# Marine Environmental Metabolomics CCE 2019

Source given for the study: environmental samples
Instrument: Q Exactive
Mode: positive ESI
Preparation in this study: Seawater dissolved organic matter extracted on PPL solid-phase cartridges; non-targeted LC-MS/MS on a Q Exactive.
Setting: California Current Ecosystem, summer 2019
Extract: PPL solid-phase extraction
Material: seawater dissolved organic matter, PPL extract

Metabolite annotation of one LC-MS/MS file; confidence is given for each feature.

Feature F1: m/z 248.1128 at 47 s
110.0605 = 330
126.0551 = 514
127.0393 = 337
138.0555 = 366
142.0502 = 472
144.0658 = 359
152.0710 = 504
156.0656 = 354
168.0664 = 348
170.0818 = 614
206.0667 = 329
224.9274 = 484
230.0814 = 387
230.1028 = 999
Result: C10H18NO6+; most likely C10H17NO6 as [M+H]+. No structure assigned.
Peak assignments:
  110.0605: C6H8NO+
  126.0551: C6H8NO2+
  127.0393: C6H7O3+
  138.0555: C7H8NO2+
  142.0502: C6H8NO3+
  144.0658: C6H10NO3+
  152.0710: C8H10NO2+ (loss of C2H8O4)
  156.0656: C7H10NO3+ (loss of C3H8O3)
  168.0664: C8H10NO3+ (loss of C2H8O3)
  170.0818: C8H12NO3+ (loss of C2H6O3)
  206.0667: C7H12NO6+ (loss of C3H6)
  230.1028: C10H16NO5+ (loss of H2O)

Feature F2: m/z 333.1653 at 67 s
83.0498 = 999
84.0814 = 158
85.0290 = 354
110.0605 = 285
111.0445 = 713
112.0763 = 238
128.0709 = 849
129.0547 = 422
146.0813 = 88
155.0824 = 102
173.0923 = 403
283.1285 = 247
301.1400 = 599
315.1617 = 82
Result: Tentative composition C14H25N2O7+.
Peak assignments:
  83.0498: C5H7O+
  84.0814: C5H10N+
  85.0290: C4H5O2+
  110.0605: C6H8NO+
  111.0445: C6H7O2+
  112.0763: C6H10NO+
  128.0709: C6H10NO2+
  129.0547: C6H9O3+
  146.0813: C6H12NO3+
  155.0824: C7H11N2O2+
  173.0923: C7H13N2O3+
  301.1400: C13H21N2O6+ (loss of CH4O)

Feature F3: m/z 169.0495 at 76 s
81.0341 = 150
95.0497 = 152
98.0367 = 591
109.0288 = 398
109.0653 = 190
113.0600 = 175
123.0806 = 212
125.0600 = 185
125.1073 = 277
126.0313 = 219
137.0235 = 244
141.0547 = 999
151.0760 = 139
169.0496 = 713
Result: The ion is C8H9O4+.
Peak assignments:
  81.0341: C5H5O+ (loss of C3H4O3)
  95.0497: C6H7O+ (loss of C2H2O3)
  109.0288: C6H5O2+ (loss of C2H4O2)
  113.0600: C6H9O2+ (loss of C2O2)
  125.0600: C7H9O2+ (loss of CO2)
  126.0313: C6H6O3+•
  137.0235: C7H5O3+ (loss of CH4O)
  141.0547: C7H9O3+ (loss of CO)
  169.0496: C8H9O4+ precursor

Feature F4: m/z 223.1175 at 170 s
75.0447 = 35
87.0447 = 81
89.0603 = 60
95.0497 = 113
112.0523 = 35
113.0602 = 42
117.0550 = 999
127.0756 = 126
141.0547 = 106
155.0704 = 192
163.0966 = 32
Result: C9H19O6+; most likely C9H18O6 as [M+H]+. No structure assigned.
Peak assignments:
  87.0447: C4H7O2+
  89.0603: C4H9O2+
  95.0497: C6H7O+
  113.0602: C6H9O2+
  117.0550: C5H9O3+
  127.0756: C7H11O2+ (loss of C2H8O4)
  141.0547: C7H9O3+ (loss of C2H10O3)
  155.0704: C8H11O3+ (loss of CH8O3)

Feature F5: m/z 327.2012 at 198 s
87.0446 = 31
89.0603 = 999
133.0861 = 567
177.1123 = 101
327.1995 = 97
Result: The ion is C14H31O8+. Likely class: Organooxygen compounds.
Peak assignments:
  89.0603: C4H9O2+
  133.0861: C6H13O3+
  177.1123: C8H17O4+
  327.1995: C14H31O8+ precursor

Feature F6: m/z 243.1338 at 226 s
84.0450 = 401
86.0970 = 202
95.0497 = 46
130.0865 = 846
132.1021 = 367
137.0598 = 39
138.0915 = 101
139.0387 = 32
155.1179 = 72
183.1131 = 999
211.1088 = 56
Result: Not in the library, but it fragments like Pyroglutamylvaline (CC(C)C(NC(=O)C1CCC(=O)N1)C(=O)O) offset by +14.0157 = +CH2. So [M+H]+ of C11H18N2O4. Suggests one more CH2 (methylated form or homolog). The scaffold is a hypothesis.
Peak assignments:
  84.0450: C4H6NO+
  86.0970: C5H12N+
  130.0865: C6H12NO2+
  132.1021: C6H14NO2+
  138.0915: C8H12NO+
  155.1179: C8H15N2O+ (loss of C3H4O3)
  183.1131: C9H15N2O2+ (loss of C2H4O2)
  211.1088: C10H15N2O3+ (loss of CH4O)

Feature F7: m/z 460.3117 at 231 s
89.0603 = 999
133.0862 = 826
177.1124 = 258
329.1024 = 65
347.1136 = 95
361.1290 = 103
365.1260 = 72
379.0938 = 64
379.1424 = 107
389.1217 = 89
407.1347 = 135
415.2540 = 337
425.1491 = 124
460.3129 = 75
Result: C20H46NO10+; most likely C20H42O10 as [M+NH4]+. No structure assigned. Likely class: Organooxygen compounds.
Peak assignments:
  89.0603: C4H9O2+
  133.0862: C6H13O3+
  177.1124: C8H17O4+
  415.2540: C18H39O10+ (loss of C2H7N)
  460.3129: C20H46NO10+ precursor

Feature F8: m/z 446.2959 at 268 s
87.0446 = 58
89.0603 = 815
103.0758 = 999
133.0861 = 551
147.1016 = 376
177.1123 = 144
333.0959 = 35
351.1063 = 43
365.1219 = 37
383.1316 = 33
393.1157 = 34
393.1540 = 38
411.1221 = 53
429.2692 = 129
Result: C19H44NO10+; most likely C19H40O10 as [M+NH4]+. No structure assigned. Likely class: Organooxygen compounds.
Peak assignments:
  87.0446: C4H7O2+
  89.0603: C4H9O2+
  103.0758: C5H11O2+
  133.0861: C6H13O3+
  147.1016: C7H15O3+
  177.1123: C8H17O4+
Structure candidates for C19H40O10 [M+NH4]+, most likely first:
  nonaethylene glycol monomethyl ether, COCCOCCOCCOCCOCCOCCOCCOCCOCCO: 25%
  not listed: 75%

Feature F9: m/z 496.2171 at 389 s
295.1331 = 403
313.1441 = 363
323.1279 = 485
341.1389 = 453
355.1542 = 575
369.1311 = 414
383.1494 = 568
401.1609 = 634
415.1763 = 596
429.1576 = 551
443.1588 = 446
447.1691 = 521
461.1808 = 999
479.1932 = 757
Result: C24H34NO10+; most likely C24H30O10 as [M+NH4]+. No structure assigned.
Peak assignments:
  313.1441: C19H21O4+
  355.1542: C21H23O5+
  383.1494: C22H23O6+
  401.1609: C22H25O7+ (loss of C2H9NO3)
  415.1763: C23H27O7+ (loss of CH7NO3)
  461.1808: C24H29O9+ (loss of H2O + NH3)
  479.1932: C24H31O10+ (loss of NH3)

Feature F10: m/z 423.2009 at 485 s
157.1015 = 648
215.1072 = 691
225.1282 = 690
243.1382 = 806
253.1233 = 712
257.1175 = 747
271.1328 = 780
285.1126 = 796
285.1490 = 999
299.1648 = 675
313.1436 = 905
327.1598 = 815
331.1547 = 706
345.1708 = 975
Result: C22H31O8+; most likely C22H30O8 as [M+H]+. No structure assigned.
Peak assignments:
  157.1015: C12H13+
  215.1072: C14H15O2+
  225.1282: C16H17O+
  243.1382: C16H19O2+
  257.1175: C16H17O3+
  271.1328: C17H19O3+
  285.1490: C18H21O3+
  299.1648: C19H23O3+
  313.1436: C19H21O4+
  327.1598: C20H23O4+ (loss of C2H8O4)
  331.1547: C19H23O5+ (loss of C3H8O3)
  345.1708: C20H25O5+ (loss of C2H6O3)

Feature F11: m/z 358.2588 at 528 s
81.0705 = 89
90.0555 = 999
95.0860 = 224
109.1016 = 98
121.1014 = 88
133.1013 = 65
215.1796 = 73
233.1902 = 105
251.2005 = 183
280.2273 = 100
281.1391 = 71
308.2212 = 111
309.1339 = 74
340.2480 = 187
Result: C19H36NO5+; most likely C19H35NO5 as [M+H]+. No structure assigned. Likely class: Carboxylic acids and derivatives.
Peak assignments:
  81.0705: C6H9+
  90.0555: C3H8NO2+
  95.0860: C7H11+
  109.1016: C8H13+
  121.1014: C9H13+
  133.1013: C10H13+
  215.1796: C16H23+
  233.1902: C16H25O+
  251.2005: C16H27O2+
  280.2273: C17H30NO2+ (loss of C2H6O3)

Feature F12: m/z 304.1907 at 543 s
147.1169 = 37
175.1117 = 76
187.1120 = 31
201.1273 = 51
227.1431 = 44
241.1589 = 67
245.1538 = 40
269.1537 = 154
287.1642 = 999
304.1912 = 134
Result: Level 3: related to the [M+NH4]+ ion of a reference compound, CC1=CC(=O)CC2C1CCC(C)C21COC(c2ccoc2)C1=O, with -CO (-27.9949 Da). Formula C18H22O3, [M+NH4]+. The link is tentative.
Peak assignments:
  147.1169: C11H15+
  175.1117: C12H15O+
  187.1120: C13H15O+
  201.1273: C14H17O+
  227.1431: C16H19O+ (loss of C2H7NO2)
  241.1589: C17H21O+ (loss of CH5NO2)
  269.1537: C18H21O2+ (loss of H2O + NH3)
  287.1642: C18H23O3+ (loss of NH3)
  304.1912: C18H26NO3+ precursor

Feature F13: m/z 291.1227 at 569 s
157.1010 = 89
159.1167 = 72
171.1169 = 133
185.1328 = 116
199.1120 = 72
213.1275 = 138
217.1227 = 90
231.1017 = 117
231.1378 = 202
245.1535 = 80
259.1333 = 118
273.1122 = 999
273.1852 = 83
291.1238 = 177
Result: C16H19O5+; most likely C16H18O5 as [M+H]+. No structure assigned.
Peak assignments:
  157.1010: C12H13+
  159.1167: C12H15+
  171.1169: C13H15+
  185.1328: C14H17+
  199.1120: C14H15O+ (loss of C2H4O4)
  213.1275: C15H17O+ (loss of CH2O4)
  217.1227: C14H17O2+ (loss of C2H2O3)
  231.1017: C14H15O3+ (loss of C2H4O2)
  273.1122: C16H17O4+ (loss of H2O)
  291.1238: C16H19O5+ precursor

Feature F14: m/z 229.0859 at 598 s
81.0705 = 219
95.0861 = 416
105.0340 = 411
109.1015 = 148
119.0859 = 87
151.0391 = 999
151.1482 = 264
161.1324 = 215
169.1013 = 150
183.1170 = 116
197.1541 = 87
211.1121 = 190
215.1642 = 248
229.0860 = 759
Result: C14H13O3+; most likely C14H12O3 as [M+H]+. No structure assigned.
Peak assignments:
  81.0705: C6H9+
  105.0340: C7H5O+
  151.0391: C8H7O3+ (loss of C6H6)
  229.0860: C14H13O3+ precursor

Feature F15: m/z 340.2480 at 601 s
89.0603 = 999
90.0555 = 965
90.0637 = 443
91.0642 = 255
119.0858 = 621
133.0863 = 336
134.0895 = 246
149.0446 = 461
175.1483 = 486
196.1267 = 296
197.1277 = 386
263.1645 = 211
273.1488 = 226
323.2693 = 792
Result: The ion is C19H34NO4+.
Peak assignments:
  90.0555: C3H8NO2+
  119.0858: C9H11+
  175.1483: C13H19+
  263.1645: C16H23O3+ (loss of C3H11NO)

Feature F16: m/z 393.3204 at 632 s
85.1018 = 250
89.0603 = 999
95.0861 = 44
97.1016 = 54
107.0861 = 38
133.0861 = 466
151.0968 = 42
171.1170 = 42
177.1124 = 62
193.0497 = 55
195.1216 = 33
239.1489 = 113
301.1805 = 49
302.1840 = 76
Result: C21H45O6+; most likely C21H44O6 as [M+H]+. No structure assigned. Likely class: Organooxygen compounds.
Peak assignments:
  85.1018: C6H13+
  95.0861: C7H11+
  97.1016: C7H13+
  151.0968: C6H15O4+
  171.1170: C13H15+
  239.1489: C10H23O6+
Structure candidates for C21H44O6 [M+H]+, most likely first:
  2-[2-[2-[2-(2-undecoxyethoxy)ethoxy]ethoxy]ethoxy]ethanol, CCCCCCCCCCCOCCOCCOCCOCCOCCO: 51%
  CCCCCCCCC(C)COCCOCCOCCOCCOCCO: 4%
  CCCCCCCC(C)CCOCCOCCOCCOCCOCCO: 3%
  CCCCCCC(C)CCCOCCOCCOCCOCCOCCO: 3%
  not listed: 39%

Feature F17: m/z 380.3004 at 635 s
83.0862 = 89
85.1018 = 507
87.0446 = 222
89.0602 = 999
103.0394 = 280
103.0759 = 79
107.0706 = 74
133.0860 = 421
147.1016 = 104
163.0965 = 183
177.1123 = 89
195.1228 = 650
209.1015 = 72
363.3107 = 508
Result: C19H42NO6+; most likely C19H38O6 as [M+NH4]+. No structure assigned. Likely class: Carboxylic acids and derivatives.
Peak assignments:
  83.0862: C6H11+
  85.1018: C6H13+
  87.0446: C4H7O2+
  89.0602: C4H9O2+
  103.0394: C4H7O3+
  103.0759: C5H11O2+
  107.0706: C4H11O3+
  133.0860: C6H13O3+
  147.1016: C7H15O3+
  163.0965: C7H15O4+
  177.1123: C8H17O4+
  195.1228: C8H19O5+
Structure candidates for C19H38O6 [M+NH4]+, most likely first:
  2-[2-[2-(2-undecoxyethoxy)ethoxy]ethoxy]acetic acid, CCCCCCCCCCCOCCOCCOCCOCC(=O)O: 11%
  not listed: 89%

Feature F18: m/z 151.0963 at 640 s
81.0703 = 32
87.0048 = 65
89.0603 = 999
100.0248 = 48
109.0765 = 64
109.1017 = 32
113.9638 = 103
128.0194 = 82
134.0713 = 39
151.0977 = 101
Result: The ion is C6H15O4+. Likely class: Organooxygen compounds. May be an in-source fragment.
Peak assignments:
  89.0603: C4H9O2+ (loss of C2H6O2)
  151.0977: C6H15O4+ precursor

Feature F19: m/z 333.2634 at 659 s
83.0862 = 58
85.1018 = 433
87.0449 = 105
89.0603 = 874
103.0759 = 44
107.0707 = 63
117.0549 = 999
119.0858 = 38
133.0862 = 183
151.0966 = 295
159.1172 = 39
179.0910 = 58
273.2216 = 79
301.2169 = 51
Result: C18H37O5+; most likely C18H36O5 as [M+H]+. No structure assigned.
Peak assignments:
  83.0862: C6H11+
  85.1018: C6H13+
  87.0449: C4H7O2+
  103.0759: C5H11O2+
  107.0707: C4H11O3+
  117.0549: C5H9O3+
  151.0966: C6H15O4+

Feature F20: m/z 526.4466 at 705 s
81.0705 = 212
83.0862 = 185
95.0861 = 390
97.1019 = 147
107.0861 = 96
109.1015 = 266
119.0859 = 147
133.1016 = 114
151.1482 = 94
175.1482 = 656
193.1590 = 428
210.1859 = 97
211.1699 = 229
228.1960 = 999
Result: Formula only (level 4): ion C31H60NO5+; adduct uncertain.
Peak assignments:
  81.0705: C6H9+
  83.0862: C6H11+
  95.0861: C7H11+
  97.1019: C7H13+
  107.0861: C8H11+
  109.1015: C8H13+
  119.0859: C9H11+
  133.1016: C10H13+
  151.1482: C11H19+
  175.1482: C13H19+
  193.1590: C13H21O+
  210.1859: C13H24NO+
  211.1699: C13H23O2+
  228.1960: C13H26NO2+
